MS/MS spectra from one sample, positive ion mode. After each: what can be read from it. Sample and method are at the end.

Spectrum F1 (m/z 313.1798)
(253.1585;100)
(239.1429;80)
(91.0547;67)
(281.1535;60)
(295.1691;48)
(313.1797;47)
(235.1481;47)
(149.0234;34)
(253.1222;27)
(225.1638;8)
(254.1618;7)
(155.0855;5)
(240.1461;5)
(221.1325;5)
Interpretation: Composition C20H25O3+; not identified further. Retention 37.1 min.
Peaks:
  313.1797 C20H25O3+ (precursor)
  295.1691 C20H23O2+ loss of H2O
  281.1535 C19H21O2+ loss of CH4O
  253.1585 C18H21O+ loss of C2H4O2
  253.1222 C17H17O2+ loss of C3H8O
  239.1429 C17H19O+ loss of C3H6O2
  235.1481 C18H19+ loss of C2H6O3
  225.1638 C17H21+ loss of C3H4O3
  221.1325 C17H17+ loss of C3H8O3
  155.0855 C12H11+ loss of C8H14O3
  149.0234 C8H5O3+ loss of C12H20
  91.0547 C7H7+

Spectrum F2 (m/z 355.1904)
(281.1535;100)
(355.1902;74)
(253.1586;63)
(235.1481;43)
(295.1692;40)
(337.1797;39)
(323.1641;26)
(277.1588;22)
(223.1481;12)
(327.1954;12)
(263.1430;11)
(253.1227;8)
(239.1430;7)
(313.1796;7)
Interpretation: Composition C22H27O4+; not identified further. Retention 37.2 min.
Peaks:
  355.1902 C22H27O4+ (precursor)
  337.1797 C22H25O3+ loss of H2O
  327.1954 C21H27O3+ loss of CO
  323.1641 C21H23O3+ loss of CH4O
  313.1796 C20H25O3+ loss of C2H2O
  295.1692 C20H23O2+ loss of C2H4O2
  281.1535 C19H21O2+ loss of C3H6O2
  277.1588 C20H21O+ loss of C2H6O3
  263.1430 C19H19O+ loss of C3H8O3
  253.1586 C18H21O+ loss of C4H6O3
  253.1227 C17H17O2+ loss of C5H10O2
  239.1430 C17H19O+ loss of C5H8O3
  235.1481 C18H19+ loss of C4H8O4
  223.1481 C17H19+ loss of C5H8O4

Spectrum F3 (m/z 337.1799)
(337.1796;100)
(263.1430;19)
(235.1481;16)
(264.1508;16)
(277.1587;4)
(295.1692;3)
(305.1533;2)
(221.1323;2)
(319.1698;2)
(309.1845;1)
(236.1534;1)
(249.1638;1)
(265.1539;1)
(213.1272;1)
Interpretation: Composition C22H25O3+; not identified further. Retention 37.2 min.
Peaks:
  337.1796 C22H25O3+ (precursor)
  319.1698 C22H23O2+ loss of H2O
  305.1533 C21H21O2+ loss of CH4O
  295.1692 C20H23O2+ loss of C2H2O
  277.1587 C20H21O+ loss of C2H4O2
  264.1508 C19H20O+•
  263.1430 C19H19O+ loss of C3H6O2
  249.1638 C19H21+ loss of C3H4O3
  235.1481 C18H19+ loss of C4H6O3
  221.1323 C17H17+ loss of C5H8O3
  213.1272 C15H17O+ loss of C7H8O2

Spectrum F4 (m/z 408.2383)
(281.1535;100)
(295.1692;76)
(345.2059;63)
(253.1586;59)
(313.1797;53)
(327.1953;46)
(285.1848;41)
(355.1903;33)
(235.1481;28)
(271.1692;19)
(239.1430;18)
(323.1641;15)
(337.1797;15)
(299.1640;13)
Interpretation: C22H34NO6+; most likely C22H30O6 as [M+NH4]+. No structure assigned. Retention 37.2 min.
Peaks:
  355.1903 C22H27O4+ loss of 2 H2O + NH3
  345.2059 C21H29O4+ loss of CH5NO2
  337.1797 C22H25O3+ loss of H9NO3
  327.1953 C21H27O3+ loss of CH7NO3
  323.1641 C21H23O3+ loss of CH11NO3
  313.1797 C20H25O3+ loss of C2H9NO3
  299.1640 C19H23O3+ loss of C3H11NO3
  295.1692 C20H23O2+ loss of C2H11NO4
  285.1848 C19H25O2+ loss of C3H9NO4
  281.1535 C19H21O2+ loss of C3H13NO4
  271.1692 C18H23O2+ loss of C4H11NO4

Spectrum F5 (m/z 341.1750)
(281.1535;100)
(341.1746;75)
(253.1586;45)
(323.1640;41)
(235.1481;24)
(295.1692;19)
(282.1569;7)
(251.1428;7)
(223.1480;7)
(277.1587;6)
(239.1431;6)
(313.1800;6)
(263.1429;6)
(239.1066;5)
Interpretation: Composition C21H25O4+; not identified further. Retention 37.2 min.
Peaks:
  341.1746 C21H25O4+ (precursor)
  323.1640 C21H23O3+ loss of H2O
  313.1800 C20H25O3+ loss of CO
  295.1692 C20H23O2+ loss of CH2O2
  281.1535 C19H21O2+ loss of C2H4O2
  277.1587 C20H21O+ loss of CH2O2 + H2O
  263.1429 C19H19O+ loss of C2H6O3
  253.1586 C18H21O+ loss of C3H4O3
  251.1428 C18H19O+ loss of C3H6O3
  239.1431 C17H19O+ loss of C4H6O3
  239.1066 C16H15O2+ loss of C5H10O2
  235.1481 C18H19+ loss of C3H6O4
  223.1480 C17H19+ loss of C4H6O4

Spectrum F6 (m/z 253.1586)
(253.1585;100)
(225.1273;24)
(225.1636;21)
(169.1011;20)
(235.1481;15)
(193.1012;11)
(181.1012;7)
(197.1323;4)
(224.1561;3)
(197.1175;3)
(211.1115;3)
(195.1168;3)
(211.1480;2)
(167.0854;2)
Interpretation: Composition C18H21O+; not identified further. Retention 37.2 min.
Peaks:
  253.1585 C18H21O+ (precursor)
  235.1481 C18H19+ loss of H2O
  225.1636 C17H21+ loss of CO
  225.1273 C16H17O+ loss of C2H4
  224.1561 C17H20+•
  211.1480 C16H19+ loss of C2H2O
  211.1115 C15H15O+ loss of C3H6
  197.1323 C15H17+ loss of C3H4O
  195.1168 C15H15+ loss of C3H6O
  193.1012 C15H13+ loss of C3H8O
  181.1012 C14H13+ loss of C4H8O
  169.1011 C13H13+ loss of C5H8O
  167.0854 C13H11+ loss of C5H10O

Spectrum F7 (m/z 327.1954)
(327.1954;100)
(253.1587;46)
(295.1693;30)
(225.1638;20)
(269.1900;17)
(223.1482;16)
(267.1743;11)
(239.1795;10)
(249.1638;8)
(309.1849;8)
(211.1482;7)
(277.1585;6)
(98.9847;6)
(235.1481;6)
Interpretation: Composition C21H27O3+; not identified further. Retention 37.2 min.
Peaks:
  327.1954 C21H27O3+ (precursor)
  309.1849 C21H25O2+ loss of H2O
  295.1693 C20H23O2+ loss of CH4O
  277.1585 C20H21O+ loss of CH6O2
  269.1900 C19H25O+ loss of C2H2O2
  267.1743 C19H23O+ loss of C2H4O2
  253.1587 C18H21O+ loss of C3H6O2
  249.1638 C19H21+ loss of C2H6O3
  239.1795 C18H23+ loss of C3H4O3
  235.1481 C18H19+ loss of C3H8O3
  225.1638 C17H21+ loss of C4H6O3
  223.1482 C17H19+ loss of C4H8O3
  211.1482 C16H19+ loss of C5H8O3

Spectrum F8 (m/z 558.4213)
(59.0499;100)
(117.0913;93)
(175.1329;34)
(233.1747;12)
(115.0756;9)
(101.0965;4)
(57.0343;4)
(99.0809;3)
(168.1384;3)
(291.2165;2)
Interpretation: Best structure, with high confidence: PPG (9), CC(O)COC(C)COC(C)COC(C)COC(C)COC(C)COC(C)COC(C)COC(C)CO (C27H56O10, [M+NH4]+). Class: Organooxygen compounds. Retention 37.3 min.
Possible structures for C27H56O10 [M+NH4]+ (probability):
  0.96 PPG (9), CC(O)COC(C)COC(C)COC(C)COC(C)COC(C)COC(C)COC(C)COC(C)CO
  0.04 something else
Peaks:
  233.1747 C12H25O4+
  175.1329 C9H19O3+
  117.0913 C6H13O2+
  115.0756 C6H11O2+
  59.0499 C3H7O+

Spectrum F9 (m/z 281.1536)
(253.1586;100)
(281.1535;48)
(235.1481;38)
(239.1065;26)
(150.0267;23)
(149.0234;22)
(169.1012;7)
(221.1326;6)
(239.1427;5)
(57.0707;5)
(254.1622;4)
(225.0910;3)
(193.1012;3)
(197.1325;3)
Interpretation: Composition C19H21O2+; not identified further. Retention 37.3 min.
Peaks:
  281.1535 C19H21O2+ (precursor)
  253.1586 C18H21O+ loss of CO
  239.1427 C17H19O+ loss of C2H2O
  239.1065 C16H15O2+ loss of C3H6
  235.1481 C18H19+ loss of CH2O2
  221.1326 C17H17+ loss of C2H4O2
  169.1012 C13H13+ loss of C6H8O2
  57.0707 C4H9+

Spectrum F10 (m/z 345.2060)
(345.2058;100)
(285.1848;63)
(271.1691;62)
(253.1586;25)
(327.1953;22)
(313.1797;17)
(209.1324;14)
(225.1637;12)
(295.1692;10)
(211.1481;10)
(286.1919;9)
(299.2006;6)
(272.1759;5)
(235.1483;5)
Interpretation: Composition C21H29O4+; not identified further. Retention 37.3 min.
Peaks:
  345.2058 C21H29O4+ (precursor)
  327.1953 C21H27O3+ loss of H2O
  313.1797 C20H25O3+ loss of CH4O
  299.2006 C20H27O2+ loss of CH2O2
  295.1692 C20H23O2+ loss of CH6O2
  285.1848 C19H25O2+ loss of C2H4O2
  271.1691 C18H23O2+ loss of C3H6O2
  253.1586 C18H21O+ loss of C3H8O3
  235.1483 C18H19+ loss of C3H10O4
  225.1637 C17H21+ loss of C4H8O4
  211.1481 C16H19+ loss of C5H10O4
  209.1324 C16H17+ loss of C5H12O4

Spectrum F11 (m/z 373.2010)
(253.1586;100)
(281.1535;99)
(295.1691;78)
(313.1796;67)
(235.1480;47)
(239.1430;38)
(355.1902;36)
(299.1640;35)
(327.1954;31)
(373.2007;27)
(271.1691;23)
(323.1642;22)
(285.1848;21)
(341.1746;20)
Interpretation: Composition C22H29O5+; not identified further. Retention 37.4 min.
Peaks:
  373.2007 C22H29O5+ (precursor)
  355.1902 C22H27O4+ loss of H2O
  341.1746 C21H25O4+ loss of CH4O
  327.1954 C21H27O3+ loss of CH2O2
  323.1642 C21H23O3+ loss of CH6O2
  313.1796 C20H25O3+ loss of C2H4O2
  299.1640 C19H23O3+ loss of C3H6O2
  295.1691 C20H23O2+ loss of C2H6O3
  285.1848 C19H25O2+ loss of C3H4O3
  281.1535 C19H21O2+ loss of C3H8O3
  271.1691 C18H23O2+ loss of C4H6O3
  253.1586 C18H21O+ loss of C4H8O4
  239.1430 C17H19O+ loss of C5H10O4
  235.1480 C18H19+ loss of C4H10O5

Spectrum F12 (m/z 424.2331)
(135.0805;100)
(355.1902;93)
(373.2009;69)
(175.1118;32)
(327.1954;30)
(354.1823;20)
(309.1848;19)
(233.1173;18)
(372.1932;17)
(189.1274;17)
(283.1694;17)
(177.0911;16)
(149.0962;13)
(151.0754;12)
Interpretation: C22H34NO7+; most likely C22H30O7 as [M+NH4]+. No structure assigned. Retention 37.4 min.
Peaks:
  372.1932 C22H28O5+•
  354.1823 C22H26O4+•
  327.1954 C21H27O3+ loss of CH7NO4
  309.1848 C21H25O2+ loss of CH9NO5
  283.1694 C19H23O2+ loss of C3H11NO5
  233.1173 C14H17O3+ loss of C8H17NO4
  189.1274 C13H17O+
  177.0911 C11H13O2+
  175.1118 C12H15O+
  151.0754 C9H11O2+
  149.0962 C10H13O+
  135.0805 C9H11O+

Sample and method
Organism or sample type: Aspergillus nidulans
MS platform: Q Exactive
Preparation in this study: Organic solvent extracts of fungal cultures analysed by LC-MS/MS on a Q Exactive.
Genotype: wild type
Strain: FGSC A4
Extract: organic solvent extract
Title: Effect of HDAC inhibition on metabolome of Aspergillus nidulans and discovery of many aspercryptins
Keywords: HDAC inhibition, natural products, Secondary Metabolites, aspercryptin, fellutamide
